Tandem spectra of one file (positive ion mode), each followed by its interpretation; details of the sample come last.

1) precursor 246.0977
100.0757/55 C5H10NO+
112.0757/252 C6H10NO+
126.0916/44 C7H12NO+
140.0705/56 C7H10NO2+
144.1017/80 C7H14NO2+
154.0863/146 C8H12NO2+ loss of C2H4O4
168.0657/70 C8H10NO3+ loss of C2H6O3
172.0969/361 C8H14NO3+ loss of C2H2O3
182.0815/57 C9H12NO3+ loss of CH2O2 + H2O
182.1007/47
196.0605/59 C9H10NO4+ loss of CH6O2
200.0918/1000 C9H14NO4+ loss of CH2O2
228.0872/102 C10H14NO5+ loss of H2O
246.0986/62 precursor
Which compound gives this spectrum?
The ion is C10H16NO6+. Likely class: Carboxylic acids and derivatives. RT 78 s.

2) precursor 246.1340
128.0706/71 C6H10NO2+
182.1176/288 C10H16NO2+ loss of CH2O2 + H2O
200.1282/1000 C10H18NO3+ loss of CH2O2
228.0871/62
228.1231/124 C11H18NO4+ loss of H2O
246.1338/391 precursor
Annotation?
Likely formula C11H19NO5 ([M+H]+, ion C11H20NO5+). RT 32 s.

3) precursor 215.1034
109.0761/43 C6H9N2+
116.0707/342 C5H10NO2+ loss of C4H5NO2
125.0709/34 C6H9N2O+ loss of C3H6O3
137.0710/536 C7H9N2O+ loss of C2H6O3
151.0867/54 C8H11N2O+ loss of CH2O2 + H2O
165.0657/44 C8H9N2O2+ loss of CH6O2
169.0972/152 C8H13N2O2+ loss of CH2O2
169.1337/29
179.0817/36 C9H11N2O2+ loss of 2 H2O
183.0766/347 C8H11N2O3+ loss of CH4O
197.0923/299 C9H13N2O3+ loss of H2O
197.1283/26
198.0958/59
215.1034/1000 precursor
What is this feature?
Likely formula C9H14N2O4 ([M+H]+, ion C9H15N2O4+). RT 33 s.

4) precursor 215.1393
116.0707/1000 C5H10NO2+ loss of C5H9NO
137.0710/233 C7H9N2O+ loss of C3H10O2
169.0973/61 C8H13N2O2+ loss of C2H6O
183.0765/141
197.0928/183
198.0959/64
215.1389/461 precursor
Best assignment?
Likely formula C10H18N2O3 ([M+H]+, ion C10H19N2O3+). RT 36 s.

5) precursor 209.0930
84.0445/384 C4H6NO+
84.9601/236
87.0441/159 C4H7O2+
123.0915/214 C7H11N2+ loss of C3H2O3
153.1025/60 C8H13N2O+ loss of C2O2
181.0972/1000 C9H13N2O2+ loss of CO
191.0814/43 C10H11N2O2+ loss of H2O
195.0412/43
209.0926/813 precursor
Identity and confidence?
The ion is C10H13N2O3+. RT 52 s.

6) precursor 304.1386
83.0494/184 C5H7O+
111.0441/1000 C6H7O2+
144.0657/114 C6H10NO3+
176.0920/53 C7H14NO4+
192.0655/74 C10H10NO3+
194.0449/73
222.0766/47 C11H12NO4+ loss of C2H10O3
236.0921/51 C12H14NO4+ loss of CH8O3
254.1026/96 C12H16NO5+ loss of CH6O2
286.1291/84 C13H20NO6+ loss of H2O
304.1380/51 precursor
Best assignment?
The ion is C13H22NO7+. RT 34 s.

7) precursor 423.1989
86.0966/226 C5H12N+
96.0445/94 C5H6NO+
148.0607/66 C5H10NO4+
164.1072/264 C10H14NO+
196.1333/104 C11H18NO2+
212.1033/74
212.1281/88 C11H18NO3+
226.0713/130 C10H12NO5+
230.1388/179 C11H20NO4+
261.1445/104 C11H21N2O5+
339.1554/1000 C16H23N2O6+ loss of CH8O4
369.1655/183 C17H25N2O7+ loss of 3 H2O
387.1770/403 C17H27N2O8+ loss of 2 H2O
405.1873/128 C17H29N2O9+ loss of H2O
What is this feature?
Likely formula C17H30N2O10 ([M+H]+, ion C17H31N2O10+). RT 35 s.
Candidates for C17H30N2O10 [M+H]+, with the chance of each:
  CC(C)CC(NCC(=O)C(O)C(O)C(O)CO)C(=O)NC(CCC(=O)O)C(=O)O (in silico), p=0.14
  N-Fructosyl isoleucylglutamate, CCC(C)C(NCC1(O)OCC(O)C(O)C1O)C(=O)NC(CCC(=O)O)C(=O)O, p=0.05
  CCC(C)C(NCC(=O)C(O)C(O)C(O)CO)C(=O)NC(CCC(=O)O)C(=O)O (in silico), p=0.03
  other, p=0.78

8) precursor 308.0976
84.0446/492 C4H6NO+
116.0707/479 C5H10NO2+
158.0814/260 C7H12NO3+
166.0500/210 C8H8NO3+
186.0763/265 C8H12NO4+
199.0839/245 C9H13NO4+•
212.0555/214 C9H10NO5+ loss of C2H8O4
216.0869/202 C9H14NO5+ loss of C2H4O4
226.0713/236 C10H12NO5+ loss of CH6O4
228.0869/502 C10H14NO5+ loss of CH4O4
244.0817/360 C10H14NO6+ loss of CH2O2 + H2O
272.0764/420 C11H14NO7+ loss of 2 H2O
290.0869/1000 C11H16NO8+ loss of H2O
308.0948/363 precursor
Best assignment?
The ion is C11H18NO9+. RT 38 s.

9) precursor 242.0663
84.0446/77 C4H6NO+
85.0285/71 C4H5O2+
112.0385/56 C5H6NO2+
122.0602/229 C7H8NO+
150.0552/678 C8H8NO2+ loss of C2H4O4
168.0658/263 C8H10NO3+ loss of C2H2O3
178.0500/266 C9H8NO3+ loss of CH2O2 + H2O
196.0606/1000 C9H10NO4+ loss of CH2O2
214.0712/459 C9H12NO5+ loss of CO
Annotation?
The ion is C10H12NO6+. RT 89 s.
Candidates, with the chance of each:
  O=C(O)CCC(C(=O)O)N1C(=O)CCC1C(=O)O as [M+H-H2O]+ (in silico), p=0.16
  2-(4-carboxy-2-oxopyrrolidin-1-yl)pentanedioic acid, O=C(O)CCC(C(=O)O)N1CC(C(=O)O)CC1=O as [M+H-H2O]+, p=0.05
  2-(3-methyl-2,5-dioxopyrrol-1-yl)pentanedioic acid, CC1=CC(=O)N(C(CCC(=O)O)C(=O)O)C1=O as [M+H]+, p=0.04
  other, p=0.75

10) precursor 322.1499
87.0443/60 C4H7O2+
88.0394/219 C3H6NO2+
98.0965/95 C6H12N+
115.0392/51 C5H7O3+
116.1072/55 C6H14NO+
133.0496/1000 C5H9O4+
144.1020/282 C7H14NO2+
161.0446/59 C6H9O5+
258.1336/173 C12H20NO5+ loss of CH2O2 + H2O
276.1439/331 C12H22NO6+ loss of CH2O2
322.1502/132 precursor
Identity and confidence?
Likely formula C13H23NO8 ([M+H]+, ion C13H24NO8+). Likely class: Carboxylic acids and derivatives. RT 45 s.

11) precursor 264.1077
112.0760/82 C6H10NO+
144.1023/45 C7H14NO2+
154.0865/115 C8H12NO2+
172.0970/239 C8H14NO3+ loss of C2H4O4
182.0814/51 C9H12NO3+ loss of CH6O4
200.0919/1000 C9H14NO4+ loss of CH2O2 + H2O
228.0870/42 C10H14NO5+ loss of 2 H2O
246.0967/67 C10H16NO6+ loss of H2O
Which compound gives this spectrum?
Likely formula C10H17NO7 ([M+H]+, ion C10H18NO7+). RT 80 s.
Candidates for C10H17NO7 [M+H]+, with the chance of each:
  CC(C)C(NC(C(=O)O)C(O)CC(=O)O)C(=O)O (in silico), p=0.09
  O=C(O)CCCCC(NC(CO)C(=O)O)C(=O)O (in silico), p=0.04
  CC(C)C(O)C(NC(CC(=O)O)C(=O)O)C(=O)O (in silico), p=0.03
  CC(C)CC(NC(C(=O)O)C(O)C(=O)O)C(=O)O (in silico), p=0.03
  other, p=0.81

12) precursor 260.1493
86.0966/110 C5H12N+
128.0707/87 C6H10NO2+
140.0707/40 C7H10NO2+
196.1333/160 C11H18NO2+ loss of CH2O2 + H2O
214.1440/1000 C11H20NO3+ loss of CH2O2
242.1388/60 C12H20NO4+ loss of H2O
260.1494/287 precursor
Identity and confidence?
Likely formula C12H21NO5 ([M+H]+, ion C12H22NO5+). RT 48 s.

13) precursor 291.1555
86.0966/56 C5H12N+
132.0656/657 C5H10NO3+
181.0971/56 C9H13N2O2+
182.1007/149
195.1128/93 C10H15N2O2+ loss of C2H8O4
196.0970/74 C10H14NO3+ loss of C2H9NO3
213.1237/258 C10H17N2O3+ loss of C2H6O3
222.0442/139
227.1397/159 C11H19N2O3+ loss of CH2O2 + H2O
250.0386/71
255.1336/63 C12H19N2O4+ loss of 2 H2O
259.1289/464 C11H19N2O5+ loss of CH4O
273.1446/1000 C12H21N2O5+ loss of H2O
291.1559/252 precursor
Identity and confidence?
Likely formula C12H22N2O6 ([M+H]+, ion C12H23N2O6+). RT 49 s.

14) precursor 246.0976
100.0758/51 C5H10NO+
112.0758/244 C6H10NO+
126.0915/65 C7H12NO+
144.1020/76 C7H14NO2+
154.0864/149 C8H12NO2+ loss of C2H4O4
168.0655/52 C8H10NO3+ loss of C2H6O3
172.0970/343 C8H14NO3+ loss of C2H2O3
182.0814/42 C9H12NO3+ loss of CH2O2 + H2O
200.0919/1000 C9H14NO4+ loss of CH2O2
Annotation?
The ion is C10H16NO6+. RT 98 s.

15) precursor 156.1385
82.0654/98 C5H8N+ loss of C4H10O
85.0889/42
86.0966/64 C5H12N+ loss of C4H6O
88.0758/90 C4H10NO+ loss of C5H8
96.0809/70 C6H10N+ loss of C3H8O
100.0758/289 C5H10NO+ loss of C4H8
110.0601/41
111.0440/37
114.0916/69 C6H12NO+ loss of C3H6
128.0342/63
128.1435/42 C8H18N+ loss of CO
138.0551/42
138.1279/75 C9H16N+ loss of H2O
156.1386/1000 precursor
What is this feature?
The ion is C9H18NO+. RT 46 s.

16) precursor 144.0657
84.0446/1000 C4H6NO+ loss of C2H4O2
84.9598/139
116.0706/62 C5H10NO2+ loss of CO
144.0655/170 precursor
Identity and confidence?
The ion is C6H10NO3+. RT 45 s.
Candidates, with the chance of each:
  Methyl L-pyroglutamate, COC(=O)C1CCC(O)=N1 as [M+H]+, p=0.10
  Glutamic acid gamma methyl ester, COC(=O)CCC(N)C(=O)O as [M+H-H2O]+, p=0.06
  other, p=0.84

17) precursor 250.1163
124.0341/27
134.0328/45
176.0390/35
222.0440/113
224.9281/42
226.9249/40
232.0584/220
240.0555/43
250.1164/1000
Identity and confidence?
Unassigned. RT 114 s.

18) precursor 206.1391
86.0602/68 C4H8NO+
86.0966/214 C5H12N+
100.1122/46 C6H14N+
110.0965/77 C7H12N+ loss of C2H8O4
128.1071/1000 C7H14NO+ loss of C2H6O3
132.0656/195 C5H10NO3+ loss of C4H10O
142.1228/786 C8H16NO+ loss of CH2O2 + H2O
160.1335/246 C8H18NO2+ loss of CH2O2
174.1126/329 C8H16NO3+ loss of CH4O
188.1282/480 C9H18NO3+ loss of H2O
What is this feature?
Likely formula C9H19NO4 ([M+H]+, ion C9H20NO4+). RT 38 s.
Candidates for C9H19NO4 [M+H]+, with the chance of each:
  CC(C)CC(NC(C)C(O)O)C(=O)O, p=0.24
  other, p=0.76

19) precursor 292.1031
98.0965/409 C6H12N+
114.0916/474 C6H12NO+
126.0916/507 C7H12NO+
142.0864/693 C7H12NO2+
158.0816/462 C7H12NO3+
171.0892/1000
182.0811/461 C9H12NO3+
184.0970/308 C9H14NO3+
188.0918/506 C8H14NO4+
228.0869/558 C10H14NO5+ loss of CH2O2 + H2O
246.0974/926 C10H16NO6+ loss of CH2O2
246.1336/580
274.0928/554 C11H16NO7+ loss of H2O
292.1026/728 precursor
Which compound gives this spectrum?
The ion is C11H18NO8+. RT 76 s.

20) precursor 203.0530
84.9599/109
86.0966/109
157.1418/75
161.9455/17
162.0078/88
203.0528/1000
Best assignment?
Unassigned. RT 99 s.

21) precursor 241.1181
87.0442/41 C4H7O2+
137.0708/58 C7H9N2O+
138.0788/23 C7H10N2O+•
149.0712/34 C8H9N2O+ loss of C3H8O3
152.0703/26 C8H10NO2+ loss of C3H7NO2
153.1026/17 C8H13N2O+ loss of C3H4O3
155.0816/222 C7H11N2O2+ loss of C4H6O2
181.0615/14 C8H9N2O3+ loss of C3H8O
195.0769/39 C9H11N2O3+ loss of C2H6O
195.1132/28 C10H15N2O2+ loss of CH2O2
209.0928/31 C10H13N2O3+ loss of CH4O
223.0762/39
223.1071/75 C11H15N2O3+ loss of H2O
241.1184/1000 precursor
Best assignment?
Likely formula C11H16N2O4 ([M+H]+, ion C11H17N2O4+). RT 40 s.

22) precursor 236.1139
114.0677/40
126.0916/101
158.1178/50 C8H16NO2+ loss of CH2O4
159.0654/1000 C7H11O4+ loss of C2H7NO2
166.0530/71
172.0968/292 C8H14NO3+ loss of CH2O2 + H2O
173.0806/86 C8H13O4+ loss of CH5NO2
200.0707/95
218.0817/76
Best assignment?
The ion is C9H18NO6+. RT 54 s.

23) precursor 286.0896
84.0443/22 C4H6NO+
103.0656/27
121.0044/28
183.1130/130
194.0451/50 C9H8NO4+ loss of CH9NaO3
212.0901/30 C8H15NNaO4+ loss of C2H2O3
222.0409/31
233.0914/30
254.0638/216 C9H13NNaO6+ loss of CH4O
254.1141/48
268.0789/154 C10H15NNaO6+ loss of H2O
286.0893/1000 precursor
What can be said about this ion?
Likely formula C10H17NO7 ([M+Na]+, ion C10H17NNaO7+). This ion alone may not settle the call. RT 106 s.

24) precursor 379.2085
150.0915/296 C9H12NO+
180.1021/69 C10H14NO2+
182.1177/104 C10H16NO2+
196.0970/121 C10H14NO3+
198.1126/99 C10H16NO3+
216.1234/173 C10H18NO4+
217.1552/112 C10H21N2O3+
249.1601/80 C14H21N2O2+
295.1652/1000 C15H23N2O4+ loss of CH8O4
325.1760/177 C16H25N2O5+ loss of 3 H2O
343.1867/308 C16H27N2O6+ loss of 2 H2O
361.1977/125 C16H29N2O7+ loss of H2O
What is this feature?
Likely formula C16H30N2O8 ([M+H]+, ion C16H31N2O8+). RT 40 s.
Candidates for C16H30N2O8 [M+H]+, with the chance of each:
  CC(C)C(NC(=O)C(NCC(=O)C(O)C(O)C(O)CO)C(C)C)C(=O)O (in silico), p=0.15
  CC(C)C(NC(=O)C(NCC1(O)OCC(O)C(O)C1O)C(C)C)C(=O)O (in silico), p=0.04
  other, p=0.81

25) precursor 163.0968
84.9600/71
85.0650/1000 C5H9O+ loss of C2H6O3
95.0492/90 C6H7O+ loss of CH8O3
113.0598/851 C6H9O2+ loss of CH6O2
116.9664/62
131.0703/65 C6H11O3+ loss of CH4O
139.9823/124
What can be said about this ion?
Likely formula C7H14O4 ([M+H]+, ion C7H15O4+). RT 103 s.

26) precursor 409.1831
86.0966/225 C5H12N+
114.0915/53 C6H12NO+
150.0914/135 C9H12NO+
164.1069/224 C10H14NO+
196.1333/62 C11H18NO2+
212.0551/70 C9H10NO5+
212.1285/58 C11H18NO3+
230.1393/122 C11H20NO4+
247.1296/97 C10H19N2O5+
307.1289/56 C15H19N2O5+
325.1392/1000 C15H21N2O6+ loss of CH8O4
355.1505/156 C16H23N2O7+ loss of 3 H2O
373.1616/376 C16H25N2O8+ loss of 2 H2O
391.1727/91 C16H27N2O9+ loss of H2O
Identity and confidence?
Likely formula C16H28N2O10 ([M+H]+, ion C16H29N2O10+). RT 34 s.
Candidates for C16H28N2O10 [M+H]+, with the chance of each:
  N-(1-deoxyfructos-1-yl)-isoleucyl-aspartate, CCC(C)C(NCC1(O)OCC(O)C(O)C1O)C(=O)NC(CC(=O)O)C(=O)O, p=0.24
  CC(C)CC(NCC(=O)C(O)C(O)C(O)CO)C(=O)NC(CC(=O)O)C(=O)O (in silico), p=0.04
  other, p=0.72

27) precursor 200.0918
88.9686/67
112.0758/171 C6H10NO+ loss of C3H4O3
126.0912/164 C7H12NO+ loss of C2H2O3
128.9509/419
135.9457/62
140.0706/175 C7H10NO2+ loss of C2H4O2
144.1019/112 C7H14NO2+ loss of C2O2
146.9614/263
148.9771/66
154.0864/1000 C8H12NO2+ loss of CH2O2
158.9614/111
168.0659/162 C8H10NO3+ loss of CH4O
172.0971/494 C8H14NO3+ loss of CO
200.0916/850 precursor
Best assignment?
The ion is C9H14NO4+. RT 95 s.

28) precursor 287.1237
176.0579/91 C9H8N2O2+•
177.0659/501 C9H9N2O2+
188.0582/162 C10H8N2O2+•
191.0815/448 C10H11N2O2+ loss of C2H8O4
195.0764/92 C9H11N2O3+ loss of C3H8O3
205.0609/175 C10H9N2O3+ loss of C2H10O3
219.0767/548 C11H11N2O3+ loss of CH8O3
220.0844/125 C11H12N2O3+•
223.0716/397 C10H11N2O4+ loss of C2H8O2
237.0871/162 C11H13N2O4+ loss of CH6O2
251.1027/157 C12H15N2O4+ loss of 2 H2O
255.0975/465 C11H15N2O5+ loss of CH4O
269.1131/879 C12H17N2O5+ loss of H2O
287.1235/1000 precursor
What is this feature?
Likely formula C12H18N2O6 ([M+H]+, ion C12H19N2O6+). RT 40 s.

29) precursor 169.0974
86.9558/16
96.0807/19 C6H10N+ loss of C2H3NO2
97.0395/9 C4H5N2O+ loss of C4H8O
98.0602/124 C5H8NO+ loss of C3H5NO
109.0760/21 C6H9N2+ loss of C2H4O2
121.0759/21 C7H9N2+ loss of CH4O2
121.0839/7
123.0439/8 C7H7O2+ loss of CH6N2
125.0712/9 C6H9N2O+ loss of C2H4O
128.0194/23
141.1023/52 C7H13N2O+ loss of CO
146.0300/8
151.0869/111 C8H11N2O+ loss of H2O
169.0974/1000 precursor
Best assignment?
The ion is C8H13N2O2+. RT 57 s.
Candidates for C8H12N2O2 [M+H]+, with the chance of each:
  Cyclo(-Ala-Pro), CC1N=C(O)C2CCCN2C1=O, p=0.11
  other, p=0.89

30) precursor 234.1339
86.0966/127 C5H12N+
88.0395/62 C3H6NO2+
102.0550/150 C4H8NO2+
128.1071/185
132.1020/123 C6H14NO2+
170.1178/62 C9H16NO2+ loss of CH2O2 + H2O
174.1127/128
188.1283/1000 C9H18NO3+ loss of CH2O2
198.1128/51 C10H16NO3+ loss of 2 H2O
234.1339/191 precursor
What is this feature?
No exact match. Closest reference: a known compound, CC(C)CC(NCC(O)C(O)CO)C(=O)O ([M+H]+ 236.1492), shifted by -2.0157 (-H2). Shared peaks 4, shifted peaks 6. Ion C10H20NO5+, neutral C10H19NO5. The formula is firmer than the structure. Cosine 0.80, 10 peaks. RT 42 s.

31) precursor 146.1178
86.0966/1000 C5H12N+ loss of C2H4O2
87.0806/166 C5H11O+ loss of C2H5NO
104.1071/605 C5H14NO+ loss of C2H2O
128.1071/512 C7H14NO+ loss of H2O
146.1176/193 precursor
Which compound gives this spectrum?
The ion is C7H16NO2+. RT 72 s.

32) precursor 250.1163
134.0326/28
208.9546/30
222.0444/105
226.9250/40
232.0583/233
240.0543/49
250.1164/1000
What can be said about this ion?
No confident match or formula. RT 109 s.

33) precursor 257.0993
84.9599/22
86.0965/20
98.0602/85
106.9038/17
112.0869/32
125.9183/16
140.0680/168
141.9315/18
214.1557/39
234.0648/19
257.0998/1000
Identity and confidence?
Unassigned. RT 96 s.

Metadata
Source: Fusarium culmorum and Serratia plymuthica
Acquired on: Q-Exactive
Preparation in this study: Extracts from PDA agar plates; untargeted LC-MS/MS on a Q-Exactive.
Run details: medium: PDA agar; treatment: co-culture interaction zone
Project: Fusarium - Serratia Interaction
